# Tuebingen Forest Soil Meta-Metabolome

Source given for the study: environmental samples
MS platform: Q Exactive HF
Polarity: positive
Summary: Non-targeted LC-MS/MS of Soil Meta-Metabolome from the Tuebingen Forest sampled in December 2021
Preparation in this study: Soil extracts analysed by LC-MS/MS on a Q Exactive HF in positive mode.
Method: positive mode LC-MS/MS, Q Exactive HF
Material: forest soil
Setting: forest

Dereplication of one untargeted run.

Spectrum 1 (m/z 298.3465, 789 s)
large, above 25% of base peak: [298.3466 [C20H44N+ precursor]]
small, below 25%: [57.0706 [C4H9+] 71.0861 [C5H11+] 74.0970 [C4H12N+] 85.1015 [C6H13+] 109.1013 133.1012 155.0854 211.1485 253.1948]
ID: Composition C20H44N+; not identified further. Confidence 1.00.

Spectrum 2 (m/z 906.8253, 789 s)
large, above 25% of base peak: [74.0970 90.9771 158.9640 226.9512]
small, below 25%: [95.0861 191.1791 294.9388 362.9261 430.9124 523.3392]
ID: Not annotated.

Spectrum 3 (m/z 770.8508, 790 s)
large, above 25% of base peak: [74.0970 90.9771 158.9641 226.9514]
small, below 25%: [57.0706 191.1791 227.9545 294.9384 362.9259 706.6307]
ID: No annotation.

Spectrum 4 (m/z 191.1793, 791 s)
large, above 25% of base peak: [69.0705 [C5H9+] 93.0703 [C7H9+] 95.0859 [C7H11+] 107.0859 [C8H11+] 109.1013 [C8H13+] 121.1014 135.1167 149.1328 [C11H17+] 191.1793 [C14H23+ precursor]]
small, below 25%: [83.0859 [C6H11+]]
ID: Composition C14H23+; not identified further. Possibly formed in the source. Confidence 1.00.

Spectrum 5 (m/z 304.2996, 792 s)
large, above 25% of base peak: [80.0501 [C5H6N+] 304.2998 [C21H38N+ precursor]]
small, below 25%: [57.0706 [C4H9+] 58.0656 [C3H8N+] 62.9824 71.0861 [C5H11+] 91.0547 [C7H7+] 95.0858 [C7H11+] 129.9877 191.1794 [C14H23+]]
ID: [M]+ of C21H38N: Cetylpyridinium, CCCCCCCCCCCCCCCC[n+]1ccccc1, or an isomer much like it. Class: Pyridines and derivatives. Confidence 0.91.
Ranked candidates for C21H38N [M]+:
- Cetylpyridinium, CCCCCCCCCCCCCCCC[n+]1ccccc1 (0.91)
- not listed (0.09)

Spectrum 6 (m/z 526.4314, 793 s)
large, above 25% of base peak: [89.0601 133.0859]
small, below 25%: [57.0705 [C4H9+] 74.0970 90.0634 90.9770 129.9881 177.1120 217.8015 327.2012 [C14H31O8+]]
ID: Likely formula C27H56O8 ([M+NH4]+, ion C27H60NO8+). Confidence 0.94.
Ranked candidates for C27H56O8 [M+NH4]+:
- CCCCCCCCCCCCCOCCOCCOCCOCCOCCOCCOCCO (0.19)
- CCCCCCCCCCCC(C)OCCOCCOCCOCCOCCOCCOCCO (in silico) (0.10)
- not listed (0.71)

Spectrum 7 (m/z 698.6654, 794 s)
large, above 25% of base peak: [60.0451 [C2H6NO+] 74.0970 [C4H12N+] 278.2843 [C19H36N+] 296.2945 [C19H38NO+]]
small, below 25%: [57.0706 [C4H9+] 81.0704 [C6H9+] 95.0859 [C7H11+] 191.1794 [C14H23+] 282.2792 [C18H36NO+] 680.6544 [C43H86NO4+]]
ID: Likely formula C43H87NO5 ([M+H]+, ion C43H88NO5+). Confidence 0.92.

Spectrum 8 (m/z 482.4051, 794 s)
large, above 25% of base peak: [89.0602 133.0859]
small, below 25%: [57.0704 [C4H9+] 71.0860 74.0970 90.0633 177.1117 195.1218 283.1753 [C12H27O7+] 303.3266]
ID: Likely formula C25H52O7 ([M+NH4]+, ion C25H56NO7+). Confidence 0.92.
Ranked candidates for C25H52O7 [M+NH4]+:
- CCCCCCCCCCCCCOCCOCCOCCOCCOCCOCCO (0.21)
- CCCCCCCCCCCC(C)OCCOCCOCCOCCOCCOCCO (in silico) (0.12)
- CC(C)CCCCCCCCCCOCCOCCOCCOCCOCCOCCO (0.03)
- not listed (0.64)

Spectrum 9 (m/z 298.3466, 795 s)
large, above 25% of base peak: [298.3467 [C20H44N+ precursor]]
small, below 25%: [57.0706 [C4H9+] 71.0862 [C5H11+] 72.0814 [C4H10N+] 74.0970 [C4H12N+] 85.1014 [C6H13+] 155.0853 211.1481 217.8476 253.1951]
ID: Composition C20H44N+; not identified further. Confidence 1.00.

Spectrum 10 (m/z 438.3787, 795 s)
large, above 25% of base peak: [74.0972 89.0602 133.0860]
small, below 25%: [57.0706 [C4H9+] 90.9769 95.0857 [C7H11+] 109.1016 [C8H13+] 129.9877 177.1113 239.1489 [C10H23O6+]]
ID: Composition C23H52NO6+; not identified further. Confidence 0.97.

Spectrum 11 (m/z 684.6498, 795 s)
large, above 25% of base peak: [60.0451 [C2H6NO+] 74.0970 [C4H12N+] 264.2685 [C18H34N+] 282.2791 [C18H36NO+]]
small, below 25%: [57.0706 [C4H9+] 86.0606 [C4H8NO+] 283.2825 300.2895 [C18H38NO2+] 666.6391 [C42H84NO4+] 667.6424]
ID: Likely formula C42H85NO5 ([M+H]+, ion C42H86NO5+). Confidence 0.98.

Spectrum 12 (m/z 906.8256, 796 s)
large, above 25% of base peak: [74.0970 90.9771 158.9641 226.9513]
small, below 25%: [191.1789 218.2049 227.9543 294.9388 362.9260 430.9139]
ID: No annotation.

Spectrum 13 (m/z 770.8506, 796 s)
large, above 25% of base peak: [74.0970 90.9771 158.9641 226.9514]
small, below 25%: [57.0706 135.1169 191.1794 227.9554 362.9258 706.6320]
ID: No annotation.

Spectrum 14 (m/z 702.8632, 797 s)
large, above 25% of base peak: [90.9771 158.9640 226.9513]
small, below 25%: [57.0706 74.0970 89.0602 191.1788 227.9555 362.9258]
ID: No annotation.

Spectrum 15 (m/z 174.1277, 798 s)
large, above 25% of base peak: [174.1277 [C12H16N+ precursor]]
small, below 25%: [57.0341 73.0291 102.0915 118.0654 [C8H8N+] 121.1012 132.0809 [C9H10N+] 145.0887 148.0968 159.1043 [C11H13N+•]]
ID: Likely formula C12H15N ([M+H]+, ion C12H16N+). Confidence 0.93.
Ranked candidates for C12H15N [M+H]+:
- 2,2,4-Trimethyl-1,2-dihydroquinoline, CC1=CC(C)(C)Nc2ccccc21 (0.19)
- CC1Cc2cccc3c2N1C(C)C3 (0.09)
- not listed (0.72)

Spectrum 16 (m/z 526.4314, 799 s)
large, above 25% of base peak: [89.0602 133.0859]
small, below 25%: [57.0704 [C4H9+] 71.0860 74.0970 87.0443 [C4H7O2+] 90.9767 177.1120 303.3340 327.1993]
ID: Likely formula C27H56O8 ([M+NH4]+, ion C27H60NO8+). Confidence 0.94.
Ranked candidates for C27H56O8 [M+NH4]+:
- CCCCCCCCCCCCCOCCOCCOCCOCCOCCOCCOCCO (0.19)
- CCCCCCCCCCCC(C)OCCOCCOCCOCCOCCOCCOCCO (in silico) (0.10)
- not listed (0.71)

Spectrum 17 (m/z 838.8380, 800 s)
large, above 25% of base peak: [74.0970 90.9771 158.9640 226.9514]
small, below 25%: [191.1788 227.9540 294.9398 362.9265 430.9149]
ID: Unknown.

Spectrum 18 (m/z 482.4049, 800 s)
large, above 25% of base peak: [89.0602 133.0859]
small, below 25%: [57.0705 [C4H9+] 71.0861 74.0971 90.0633 177.1120 203.1789 283.1738 303.3186]
ID: Likely formula C25H52O7 ([M+NH4]+, ion C25H56NO7+). Confidence 0.92.
Ranked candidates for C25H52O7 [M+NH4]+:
- CCCCCCCCCCCCCOCCOCCOCCOCCOCCOCCO (0.21)
- CCCCCCCCCCCC(C)OCCOCCOCCOCCOCCOCCO (in silico) (0.12)
- CC(C)CCCCCCCCCCOCCOCCOCCOCCOCCOCCO (0.03)
- not listed (0.64)

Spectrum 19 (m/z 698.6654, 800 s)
large, above 25% of base peak: [60.0451 [C2H6NO+] 74.0970 [C4H12N+] 191.1796 [C14H23+] 296.2944 [C19H38NO+]]
small, below 25%: [57.0705 [C4H9+] 95.0859 [C7H11+] 278.2841 [C19H36N+] 282.2779 314.3052 [C19H40NO2+] 680.6572 [C43H86NO4+]]
ID: Likely formula C43H87NO5 ([M+H]+, ion C43H88NO5+). Confidence 0.92.

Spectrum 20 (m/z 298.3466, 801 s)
large, above 25% of base peak: [298.3466 [C20H44N+ precursor]]
small, below 25%: [57.0705 [C4H9+] 71.0862 [C5H11+] 74.0970 [C4H12N+] 85.1014 [C6H13+] 133.1011 155.0854 159.1163 211.1489 253.1952]
ID: Composition C20H44N+; not identified further. Class: Organonitrogen compounds. Confidence 0.96.

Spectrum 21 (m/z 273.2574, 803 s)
large, above 25% of base peak: [69.0704 [C5H9+] 73.0290 81.0704 [C6H9+] 95.0859 [C7H11+] 123.1171 135.1168 137.1325 [C10H17+] 149.1325 [C11H17+] 163.1480 [C12H19+] 273.2576 [C20H33+ precursor]]
ID: Composition C20H33+; not identified further. Confidence 1.00.

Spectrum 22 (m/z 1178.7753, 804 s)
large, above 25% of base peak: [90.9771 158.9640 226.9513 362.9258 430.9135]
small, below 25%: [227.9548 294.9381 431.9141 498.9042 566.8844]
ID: No annotation.

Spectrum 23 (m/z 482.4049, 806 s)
large, above 25% of base peak: [89.0602 133.0861]
small, below 25%: [57.0705 [C4H9+] 74.0969 90.0636 134.0894 177.1115 203.1783 283.1752 [C12H27O7+] 303.3443]
ID: Likely formula C25H52O7 ([M+NH4]+, ion C25H56NO7+). Class: Organooxygen compounds. Confidence 0.92.
Ranked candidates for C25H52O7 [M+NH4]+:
- CCCCCCCCCCCCCOCCOCCOCCOCCOCCOCCO (0.21)
- CCCCCCCCCCCC(C)OCCOCCOCCOCCOCCOCCO (in silico) (0.12)
- CC(C)CCCCCCCCCCOCCOCCOCCOCCOCCOCCO (0.03)
- not listed (0.64)

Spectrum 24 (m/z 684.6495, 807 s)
large, above 25% of base peak: [60.0451 [C2H6NO+] 74.0970 [C4H12N+] 264.2686 [C18H34N+] 282.2792 [C18H36NO+]]
small, below 25%: [57.0706 [C4H9+] 86.0606 [C4H8NO+] 95.0859 [C7H11+] 283.2821 300.2896 [C18H38NO2+] 666.6409 [C42H84NO4+]]
ID: Likely formula C42H85NO5 ([M+H]+, ion C42H86NO5+). Class: Sphingolipids. Confidence 0.98.

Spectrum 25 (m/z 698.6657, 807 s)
large, above 25% of base peak: [60.0451 [C2H6NO+] 74.0970 [C4H12N+] 191.1792 [C14H23+] 296.2946 [C19H38NO+]]
small, below 25%: [57.0705 [C4H9+] 81.0704 [C6H9+] 95.0859 [C7H11+] 264.2684 [C18H34N+] 278.2844 [C19H36N+] 282.2787 [C18H36NO+]]
ID: Likely formula C43H87NO5 ([M+H]+, ion C43H88NO5+). Confidence 0.92.

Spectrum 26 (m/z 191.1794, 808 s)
large, above 25% of base peak: [69.0704 [C5H9+] 93.0704 [C7H9+] 95.0859 [C7H11+] 107.0860 [C8H11+] 109.1015 [C8H13+] 121.1013 135.1168 149.1322 [C11H17+] 191.1793 [C14H23+ precursor]]
small, below 25%: [83.0859 [C6H11+]]
ID: Composition C14H23+; not identified further. Possibly formed in the source. Confidence 1.00.

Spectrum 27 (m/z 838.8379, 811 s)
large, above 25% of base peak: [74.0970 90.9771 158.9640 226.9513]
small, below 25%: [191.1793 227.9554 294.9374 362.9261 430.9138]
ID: Not annotated.

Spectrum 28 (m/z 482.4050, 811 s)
large, above 25% of base peak: [89.0601 133.0861]
small, below 25%: [57.0706 [C4H9+] 69.0704 71.0863 [C5H11+] 74.0969 81.0703 90.0634 177.1121 283.1756 [C12H27O7+]]
ID: Likely formula C25H52O7 ([M+NH4]+, ion C25H56NO7+). Class: Organooxygen compounds. Confidence 0.93.
Ranked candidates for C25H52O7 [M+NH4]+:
- CCCCCCCCCCCCCOCCOCCOCCOCCOCCOCCO (0.21)
- CCCCCCCCCCCC(C)OCCOCCOCCOCCOCCOCCO (in silico) (0.12)
- CC(C)CCCCCCCCCCOCCOCCOCCOCCOCCOCCO (0.03)
- not listed (0.64)

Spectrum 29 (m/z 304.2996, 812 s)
large, above 25% of base peak: [80.0500 [C5H6N+] 304.2997 [C21H38N+ precursor]]
small, below 25%: [57.0706 [C4H9+] 62.9824 71.0860 [C5H11+] 90.9771 91.0548 [C7H7+] 129.9877 191.1794 [C14H23+] 212.2376]
ID: [M]+ of C21H38N: Cetylpyridinium, CCCCCCCCCCCCCCCC[n+]1ccccc1, or an isomer much like it. Confidence 0.93.
Ranked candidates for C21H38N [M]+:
- Cetylpyridinium, CCCCCCCCCCCCCCCC[n+]1ccccc1 (0.93)
- not listed (0.07)

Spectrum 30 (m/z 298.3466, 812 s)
large, above 25% of base peak: [298.3466 [C20H44N+ precursor]]
small, below 25%: [57.0706 [C4H9+] 71.0861 [C5H11+] 74.0970 [C4H12N+] 133.1012 145.1014 155.0854 159.1169 211.1481 253.1953]
ID: Composition C20H44N+; not identified further. Confidence 0.96.

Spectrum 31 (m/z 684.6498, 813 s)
large, above 25% of base peak: [60.0450 [C2H6NO+] 74.0970 [C4H12N+] 264.2683 [C18H34N+] 282.2788 [C18H36NO+]]
small, below 25%: [57.0706 [C4H9+] 95.0860 [C7H11+] 283.2820 300.2892 666.6395 [C42H84NO4+] 667.6438]
ID: Likely formula C42H85NO5 ([M+H]+, ion C42H86NO5+). Class: Sphingolipids. Confidence 0.98.

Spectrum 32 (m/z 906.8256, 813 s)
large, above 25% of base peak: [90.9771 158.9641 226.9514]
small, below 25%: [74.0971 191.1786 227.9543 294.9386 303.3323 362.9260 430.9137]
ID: Unassigned.

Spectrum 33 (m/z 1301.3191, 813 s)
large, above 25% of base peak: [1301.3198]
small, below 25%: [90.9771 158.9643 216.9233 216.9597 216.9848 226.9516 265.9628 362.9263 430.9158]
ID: No confident match or formula.

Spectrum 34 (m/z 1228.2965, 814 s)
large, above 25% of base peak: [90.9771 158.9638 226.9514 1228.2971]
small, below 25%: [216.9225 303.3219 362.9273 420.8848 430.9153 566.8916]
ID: No confident match or formula.

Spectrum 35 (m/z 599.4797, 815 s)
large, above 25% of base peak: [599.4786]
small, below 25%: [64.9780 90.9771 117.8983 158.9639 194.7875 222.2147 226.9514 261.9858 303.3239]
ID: Unknown.

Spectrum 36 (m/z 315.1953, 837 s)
large, above 25% of base peak: [149.0964 [C10H13O+] 187.1118 [C13H15O+] 315.1966 [C20H27O3+ precursor]]
small, below 25%: [109.1016 [C8H13+] 131.0860 147.0800 [C10H11O+] 159.1174 173.1328 188.1145 271.2043]
ID: Composition C20H27O3+; not identified further. Class: Prenol lipids. Confidence 1.00.

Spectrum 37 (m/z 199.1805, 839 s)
large, above 25% of base peak: [74.0970 [C4H12N+] 100.0760 [C5H10NO+]]
small, below 25%: [55.9350 57.0341 [C3H5O+] 128.9510 131.9741 155.9749 177.9563 194.9437 199.1809 [C11H23N2O+ precursor]]
ID: Likely formula C11H22N2O ([M+H]+, ion C11H23N2O+). Class: Organic carbonic acids and derivatives. Confidence 0.92.
Ranked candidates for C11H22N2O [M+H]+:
- 3-cyclohexyl-1,1-diethylurea, CCN(CC)C(=O)NC1CCCCC1 (0.45)
- not listed (0.55)

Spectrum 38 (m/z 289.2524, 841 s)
large, above 25% of base peak: [95.0859 [C7H11+] 191.1796 [C14H23+]]
small, below 25%: [81.0704 [C6H9+] 107.0859 [C8H11+] 109.1014 [C8H13+] 121.1013 135.1169 149.1325 [C11H17+] 192.1828 220.1552]
ID: Composition C20H33O+; not identified further. Confidence 1.00.
